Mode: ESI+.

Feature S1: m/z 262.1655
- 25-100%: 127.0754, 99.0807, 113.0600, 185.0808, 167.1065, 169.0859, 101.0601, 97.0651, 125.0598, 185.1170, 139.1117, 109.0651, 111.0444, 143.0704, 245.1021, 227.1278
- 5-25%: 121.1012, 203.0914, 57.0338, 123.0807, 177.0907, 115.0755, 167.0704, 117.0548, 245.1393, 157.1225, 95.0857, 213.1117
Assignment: C12H24NO5+; most likely C12H20O5 as [M+NH4]+. No structure assigned. Estimated probability 0.95. Retention 5.1 min.
Annotated peaks: 57.0338 C3H5O+; 95.0857 C7H11+ (C5H13NO5 lost); 97.0651 C6H9O+ (C6H15NO4 lost); 99.0807 C6H11O+ (C6H13NO4 lost); 101.0601 C5H9O2+ (C7H15NO3 lost); 109.0651 C7H9O+ (C5H15NO4 lost); 111.0444 C6H7O2+ (C6H17NO3 lost); 113.0600 C6H9O2+ (C6H15NO3 lost); 115.0755 C6H11O2+ (C6H13NO3 lost); 117.0548 C5H9O3+ (C7H15NO2 lost); 139.1117 C9H15O+ (C3H9NO4 lost); 143.0704 C7H11O3+ (C5H13NO2 lost); 157.1225 C9H17O2+ (C3H7NO3 lost); 167.0704 C9H11O3+ (C3H13NO2 lost); 167.1065 C10H15O2+ (C2H9NO3 lost); 177.0907 C11H13O2+ (CH11NO3 lost); 185.0808 C9H13O4+ (C3H11NO lost); 185.1170 C10H17O3+ (C2H7NO2 lost); 203.0914 C9H15O5+ (C3H9N lost); 213.1117 C11H17O4+ (CH7NO lost); 227.1278 C12H19O4+ (H2O + NH3 lost); 245.1393 C12H21O5+ (NH3 lost)

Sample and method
Source given for the study: environmental samples
Acquired on: Q Exactive
Run details: material: surface seawater dissolved organic matter; method: positive mode, MS2 DDA, Q Exactive; setting: pier surface seawater; extract: solid phase extraction (PPL)
Project: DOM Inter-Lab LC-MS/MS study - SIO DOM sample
Keywords: DOM, LC-MS/MS, Inter-Lab comparison
MassIVE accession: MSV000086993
